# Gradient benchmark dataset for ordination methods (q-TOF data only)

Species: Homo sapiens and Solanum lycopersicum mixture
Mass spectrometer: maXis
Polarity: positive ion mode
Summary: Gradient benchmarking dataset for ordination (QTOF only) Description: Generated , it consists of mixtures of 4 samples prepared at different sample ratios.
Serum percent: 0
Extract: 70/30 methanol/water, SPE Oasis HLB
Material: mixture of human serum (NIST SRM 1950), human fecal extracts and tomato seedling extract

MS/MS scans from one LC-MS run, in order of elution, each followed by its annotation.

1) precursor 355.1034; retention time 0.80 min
(107.049 40) [C7H7O+]  (117.030 45)  (135.044 371) [C8H7O2+]  (145.028 257) [C9H5O2+]  (163.007 66)  (163.039 1000) [C9H7O3+ (loss of C7H12O6)]  (164.043 119)
-> Neutral formula C16H18O9 ([M+H]+); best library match Chlorogenic Acid, SMILES O=C(C=Cc1ccc(O)c(O)c1)OC1CC(O)(C(=O)O)CC(O)C1O. The isomer Cryptochlorogenic acid (O=C(C=Cc1ccc(O)c(O)c1)OC1C(O)CC(O)(C(=O)O)CC1O) fits about as well. Class: Organic oxygen compounds / Organooxygen compounds.

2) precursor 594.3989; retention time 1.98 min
(149.097 51)  (161.131 102)  (255.211 571) [C19H27+]  (256.212 138)  (273.220 83) [C19H29O+]  (435.275 232) [C25H39O6+ (loss of C8H17NO2)]  (436.278 55)  (547.365 50) [C32H51O7+ (loss of CH5NO)]  (576.387 1000) [C33H54NO7+ (loss of H2O)]  (577.389 381)  (578.388 63)  (594.396 140) [precursor]
-> Ion C33H56NO8+, likely [M+H]+ of C33H55NO8; structure open. Class: Steroids and steroid derivatives.
Structure candidates for C33H55NO8 [M+H]+, most likely first: CC1CNC2(OC3CC4C5CCC6CC(OC7OC(CO)C(O)C(O)C7O)CCC6(C)C5CCC4(C)C3C2C)C(O)C1 (in silico) (18%); other (82%)

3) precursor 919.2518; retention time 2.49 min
(167.035 108)  (177.054 531) [C10H9O3+]  (178.057 83)  (245.081 86) [C14H13O4+]  (291.085 199) [C15H15O6+]  (303.050 1000) [C15H11O7+]  (304.053 193)
-> Ion formula C42H47O23+; adduct and structure open. Class: Flavonoids.

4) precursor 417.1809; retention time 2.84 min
(107.049 572) [C7H7O+]  (130.065 231) [C9H8N+]  (146.060 152) [C9H8NO+]  (188.070 1000) [C11H10NO2+]  (189.072 94)  (234.091 158) [C16H12NO+ (loss of C9H13NO3)]  (294.113 249) [C18H16NO3+ (loss of C7H9NO)]  (295.116 45)
-> Ion C25H25N2O4+, likely [M+H]+ of C25H24N2O4; structure open.

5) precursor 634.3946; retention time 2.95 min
(131.085 62) [C10H11+]  (147.115 43)  (149.096 134) [C10H13O+]  (157.102 85) [C12H13+]  (253.195 526) [C19H25+]  (254.198 106)  (271.205 165) [C19H27O+]  (272.209 45)  (433.257 120) [C25H37O6+]  (545.346 185) [C32H49O7+ (loss of C3H7NO2)]  (546.350 81)  (556.362 70) [C33H50NO6+ (loss of C2H6O3)]  (574.373 1000) [C33H52NO7+ (loss of C2H4O2)]  (575.376 354)  (576.379 78)  (616.381 79) [C35H54NO8+ (loss of H2O)]  (634.394 306) [precursor]
-> Ion C35H56NO9+, likely [M+H]+ of C35H55NO9; structure open. Class: Steroids and steroid derivatives.
Structure candidates for C35H55NO9 [M+H]+, most likely first: CC(=O)OC1CC(C)CNC12OC1CC3C4CC=C5CC(OC6OC(CO)C(O)C(O)C6O)CCC5(C)C4CCC3(C)C1C2C (in silico) (19%); other (81%)

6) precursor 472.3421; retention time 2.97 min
(131.085 91) [C10H11+]  (147.115 78)  (149.096 270) [C10H13O+]  (157.101 161) [C12H13+]  (159.117 82) [C12H15+]  (163.112 77) [C11H15O+]  (175.113 116)  (253.194 546) [C19H25+]  (254.198 92)  (271.205 921) [C19H27O+]  (272.211 156)  (383.294 253) [C26H39O2+ (loss of C3H7NO2)]  (384.295 67)  (394.308 152) [C27H40NO+ (loss of C2H6O3)]  (412.320 1000) [C27H42NO2+ (loss of C2H4O2)]  (413.323 314)  (454.335 93)  (472.341 244) [precursor]
-> Ion formula C29H46NO4+; adduct and structure open. Class: Steroids and steroid derivatives.

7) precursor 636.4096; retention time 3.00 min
(149.095 272) [C10H13O+]  (163.112 141) [C11H15O+]  (253.194 476) [C19H25+]  (254.201 114)  (255.210 471) [C19H27+]  (271.206 194) [C19H27O+]  (433.256 121) [C25H37O6+]  (435.274 209) [C25H39O6+]  (545.347 196) [C32H49O7+ (loss of C3H9NO2)]  (547.362 178) [C32H51O7+ (loss of C3H7NO2)]  (574.373 1000) [C33H52NO7+ (loss of C2H6O2)]  (575.376 372)  (576.387 785) [C33H54NO7+ (loss of C2H4O2)]  (577.393 324)  (616.383 128)  (618.398 112) [C35H56NO8+ (loss of H2O)]  (634.395 337)  (636.410 337) [precursor]
-> Tentative composition C35H58NO9+. Class: Steroids and steroid derivatives.

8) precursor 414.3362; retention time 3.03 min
(121.101 32) [C9H13+]  (124.111 20) [C8H14N+]  (126.127 26) [C8H16N+]  (133.101 28) [C10H13+]  (145.100 25) [C11H13+]  (147.117 46) [C11H15+]  (157.101 76) [C12H13+]  (159.116 50) [C12H15+]  (171.117 22) [C13H15+]  (175.111 44) [C12H15O+]  (197.132 23) [C15H17+]  (253.195 226) [C19H25+ (loss of C8H19NO2)]  (254.199 42)  (271.205 153) [C19H27O+ (loss of C8H17NO)]  (272.209 30)  (396.326 212) [C27H42NO+ (loss of H2O)]  (397.329 58)  (414.336 1000) [precursor]
-> Solasodine, C27H43NO2, [M+H]+, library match (level 2). SMILES CC1CCC2(NC1)OC1CC3C4CC=C5CC(O)CCC5(C)C4CCC3(C)C1C2C. (Lipids and lipid-like molecules > Steroids and steroid derivatives)

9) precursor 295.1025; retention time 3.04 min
(85.028 649) [C4H5O2+]  (86.031 113)  (87.044 63) [C4H7O2+]  (97.028 1000) [C5H5O2+ (loss of C6H14O7)]  (98.032 76)  (99.034 54)  (103.042 70)  (109.029 178) [C6H5O2+ (loss of C5H14O7)]  (110.033 48)  (115.038 821) [C5H7O3+ (loss of C6H12O6)]  (116.043 45)  (127.038 119) [C6H7O3+ (loss of C5H12O6)]  (133.052 44)  (145.051 108)
-> Ion formula C11H19O9+; adduct and structure open.
Structure candidates for C11H20O10 [M+H-H2O]+, most likely first: Vicianose, OC1COC(OCC2OC(O)C(O)C(O)C2O)C(O)C1O (15%); O=CC(O)C(O)C(O)COC1OC(CO)C(O)C(O)C1O (3%); other (82%)

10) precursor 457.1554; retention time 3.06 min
(85.029 315) [C4H5O2+]  (97.028 544) [C5H5O2+]  (98.033 46)  (103.038 55) [C4H7O3+]  (109.028 148) [C6H5O2+]  (115.038 585) [C5H7O3+]  (127.039 585) [C6H7O3+]  (133.049 140) [C5H9O4+]  (145.049 1000) [C6H9O4+]  (146.052 61)  (163.061 174) [C6H11O5+]  (193.048 67)  (223.061 53)  (241.069 122)  (259.082 98)  (295.101 54) [C11H19O9+ (loss of C6H10O5)]  (330.178 44)
-> Ion formula C17H29O14+; adduct and structure open. Class: Organooxygen compounds.

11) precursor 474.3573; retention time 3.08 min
(131.085 74) [C10H11+]  (147.117 45) [C11H15+]  (149.096 199) [C10H13O+]  (161.132 276) [C12H17+]  (162.134 55)  (163.111 115) [C11H15O+]  (255.211 286) [C19H27+]  (256.213 53)  (273.221 1000) [C19H29O+]  (274.224 199)  (385.309 280) [C26H41O2+ (loss of C3H7NO2)]  (386.313 78)  (396.326 157) [C27H42NO+ (loss of C2H6O3)]  (397.322 64)  (414.336 980) [C27H44NO2+ (loss of C2H4O2)]  (415.340 289)  (456.348 126) [C29H46NO3+ (loss of H2O)]  (474.357 247) [precursor]
-> Ion formula C29H48NO4+; adduct and structure open. Class: Steroids and steroid derivatives.

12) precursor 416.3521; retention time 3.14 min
(107.085 11) [C8H11+]  (114.091 17) [C6H12NO+]  (124.112 15) [C8H14N+]  (126.127 18) [C8H16N+]  (135.116 12) [C10H15+]  (145.101 14) [C11H13+]  (147.117 36) [C11H15+]  (159.116 22) [C12H15+]  (161.132 195) [C12H17+]  (162.135 25)  (173.132 16)  (255.210 149) [C19H27+ (loss of C8H19NO2)]  (256.214 30)  (273.221 198) [C19H29O+ (loss of C8H17NO)]  (274.224 36)  (398.341 181) [C27H44NO+ (loss of H2O)]  (399.344 54)  (416.352 1000) [precursor]
-> [M+H]+ of C27H45NO2. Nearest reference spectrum Tomatidine, CC1CCC2(NC1)OC1CC3C4CCC5CC(O)CCC5(C)C4CCC3(C)C1C2C; the fit is partial, so an isomer is as likely.
